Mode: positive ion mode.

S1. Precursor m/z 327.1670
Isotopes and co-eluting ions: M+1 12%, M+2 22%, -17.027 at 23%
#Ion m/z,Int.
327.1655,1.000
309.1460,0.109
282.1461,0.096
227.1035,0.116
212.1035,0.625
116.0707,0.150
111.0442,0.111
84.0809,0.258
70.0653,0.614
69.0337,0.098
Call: Ion C14H23N4O5+, likely [M+H]+ of C14H22N4O5; structure open. (p = 0.91). tR 11.3 min. Collision energy 53.
Peak formulas, by exact mass: 327.1655 C14H23N4O5+ precursor; 282.1461 C13H20N3O4+ (loss of CH3NO); 227.1035 C10H15N2O4+ (loss of C4H8N2O); 212.1035 C9H14N3O3+ (loss of C5H9NO2); 116.0707 C5H10NO2+; 111.0442 C6H7O2+; 84.0809 C5H10N+; 70.0653 C4H8N+; 69.0337 C4H5O+

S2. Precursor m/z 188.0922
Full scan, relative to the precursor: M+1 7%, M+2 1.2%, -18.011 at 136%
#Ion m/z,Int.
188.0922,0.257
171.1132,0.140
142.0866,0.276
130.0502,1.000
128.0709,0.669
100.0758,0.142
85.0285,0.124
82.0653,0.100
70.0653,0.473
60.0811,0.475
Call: Composition C8H14NO4+; not identified further. (p = 1.00). tR 11.3 min. Collision energy 53.
Peak formulas, by exact mass: 188.0922 C8H14NO4+ precursor; 142.0866 C7H12NO2+ (loss of CH2O2); 130.0502 C5H8NO3+ (loss of C3H6O); 128.0709 C6H10NO2+ (loss of C2H4O2); 100.0758 C5H10NO+ (loss of C3H4O3); 85.0285 C4H5O2+ (loss of C4H9NO2); 82.0653 C5H8N+ (loss of C3H6O4); 70.0653 C4H8N+ (loss of C4H6O4); 60.0811 C3H10N+ (loss of C5H4O4)

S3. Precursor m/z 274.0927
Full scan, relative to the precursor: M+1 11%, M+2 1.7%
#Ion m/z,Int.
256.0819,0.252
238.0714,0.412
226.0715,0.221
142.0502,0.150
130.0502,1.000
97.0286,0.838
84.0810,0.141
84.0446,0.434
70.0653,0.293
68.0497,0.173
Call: Composition C11H16NO7+; not identified further. Class: Carboxylic acids and derivatives. (p = 0.99). tR 11.3 min. Collision energy 53.
Chance of each structure for C11H17NO8 [M+H-H2O]+: N-Fructosyl pyroglutamate, O=C(O)C1CCC(=O)N1CC1(O)OC(CO)C(O)C1O (12%); O=C(O)C1CCC(=O)N1CC1(O)OCC(O)C(O)C1O (7%); O=C(CN1C(=O)CCC1C(=O)O)C(O)C(O)C(O)CO (4%); other (77%)
Peak formulas, by exact mass: 256.0819 C11H14NO6+ (loss of H2O); 238.0714 C11H12NO5+ (loss of 2 H2O); 226.0715 C10H12NO5+ (loss of CH4O2); 142.0502 C6H8NO3+ (loss of C5H8O4); 130.0502 C5H8NO3+ (loss of C6H8O4); 97.0286 C5H5O2+ (loss of C6H11NO5); 84.0810 C5H10N+ (loss of C6H6O7); 84.0446 C4H6NO+ (loss of C7H10O6); 70.0653 C4H8N+; 68.0497 C4H6N+

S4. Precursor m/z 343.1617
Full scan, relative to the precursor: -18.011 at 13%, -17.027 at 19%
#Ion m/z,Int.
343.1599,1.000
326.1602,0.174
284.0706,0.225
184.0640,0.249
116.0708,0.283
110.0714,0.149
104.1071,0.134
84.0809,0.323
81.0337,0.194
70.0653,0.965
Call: Composition C14H23N4O6+; not identified further. Another ion of the same compound would help confirm this. (p = 0.91). tR 11.3 min. Collision energy 53.
Peak formulas, by exact mass: 343.1599 C14H23N4O6+ precursor; 184.0640 C11H8N2O+•; 116.0708 C5H10NO2+; 110.0714 C5H8N3+; 104.1071 C5H14NO+; 84.0809 C5H10N+; 81.0337 C5H5O+; 70.0653 C4H8N+

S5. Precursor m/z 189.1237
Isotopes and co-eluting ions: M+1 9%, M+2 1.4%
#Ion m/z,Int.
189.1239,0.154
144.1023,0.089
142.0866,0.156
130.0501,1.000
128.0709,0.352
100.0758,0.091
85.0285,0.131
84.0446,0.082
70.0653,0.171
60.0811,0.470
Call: Composition C8H17N2O3+; not identified further. (p = 0.96). tR 11.3 min. Collision energy 53.
Chance of each structure for C8H16N2O3 [M+H]+: DIBOA tetrahexose, C[N+](C)(C)C(CCC(N)=O)C(=O)[O-] (28%); other (72%)
Peak formulas, by exact mass: 189.1239 C8H17N2O3+ precursor; 144.1023 C7H14NO2+ (loss of CH3NO); 142.0866 C7H12NO2+ (loss of CH5NO); 130.0501 C5H8NO3+ (loss of C3H9N); 128.0709 C6H10NO2+ (loss of C2H7NO); 100.0758 C5H10NO+ (loss of C3H7NO2); 85.0285 C4H5O2+ (loss of C4H12N2O); 84.0446 C4H6NO+ (loss of C4H11NO2); 70.0653 C4H8N+ (loss of C4H9NO3); 60.0811 C3H10N+ (loss of C5H7NO3)

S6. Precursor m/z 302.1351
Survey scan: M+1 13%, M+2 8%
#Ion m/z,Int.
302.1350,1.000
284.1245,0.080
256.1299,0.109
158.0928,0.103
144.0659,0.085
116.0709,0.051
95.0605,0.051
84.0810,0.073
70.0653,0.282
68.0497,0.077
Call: Composition C12H20N3O6+; not identified further. (p = 0.99). tR 11.4 min. Collision energy 53.
Peak formulas, by exact mass: 302.1350 C12H20N3O6+ precursor; 284.1245 C12H18N3O5+ (loss of H2O); 256.1299 C11H18N3O4+ (loss of CH2O2); 158.0928 C6H12N3O2+ (loss of C6H8O4); 144.0659 C6H10NO3+ (loss of C6H10N2O3); 116.0709 C5H10NO2+ (loss of C7H10N2O4); 95.0605 C5H7N2+; 84.0810 C5H10N+; 70.0653 C4H8N+; 68.0497 C4H6N+

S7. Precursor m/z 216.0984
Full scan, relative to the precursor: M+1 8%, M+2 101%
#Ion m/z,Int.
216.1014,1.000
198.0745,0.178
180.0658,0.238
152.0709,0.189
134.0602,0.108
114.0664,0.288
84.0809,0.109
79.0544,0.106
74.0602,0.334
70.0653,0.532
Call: Not annotated. tR 11.4 min. Collision energy 53.

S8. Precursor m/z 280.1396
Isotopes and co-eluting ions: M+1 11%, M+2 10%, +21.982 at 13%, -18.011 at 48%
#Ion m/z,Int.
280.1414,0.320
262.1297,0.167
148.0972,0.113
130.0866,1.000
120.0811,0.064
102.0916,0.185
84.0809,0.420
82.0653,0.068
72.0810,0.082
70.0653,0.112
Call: Ion C11H22NO7+, likely [M+H]+ of C11H21NO7; structure open. Class: Carboxylic acids and derivatives. (p = 0.98). tR 11.4 min. Collision energy 53.
Peak formulas, by exact mass: 280.1414 C11H22NO7+ precursor; 262.1297 C11H20NO6+ (loss of H2O); 148.0972 C6H14NO3+ (loss of C5H8O4); 130.0866 C6H12NO2+ (loss of C5H10O5); 120.0811 C8H10N+ (loss of C3H12O7); 102.0916 C5H12NO+ (loss of C6H10O6); 84.0809 C5H10N+ (loss of C6H12O7); 82.0653 C5H8N+ (loss of C6H14O7); 72.0810 C4H10N+; 70.0653 C4H8N+

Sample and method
Source given for the study: Mus musculus
Mass spectrometer: Thermo Q Exactive Orbitrap
Preparation in this study: Stool homogenized in 50% acetonitrile, extracted with cold methanol containing labelled internal standards; 10 uL injected on HILIC (ZIC-pHILIC) LC-MS, Q Exactive Orbitrap, full scan with polarity switching, 85-1275 m/z; IDEOM processing.
Study design: Germ-free NOD mice were colonized with stool microbiota from human trial participants who did or did not respond to short-chain fatty acid biotherapy. Stool metabolomes of the pups were compared between mice receiving responder and non-responder microbiota.
This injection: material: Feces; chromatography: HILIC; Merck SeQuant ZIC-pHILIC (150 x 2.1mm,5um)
Title: Human to mouse microbiota transfer model demonstrates disease-modifying effects of the short-chain fatty acid biotherapy modified microbiota
Accession: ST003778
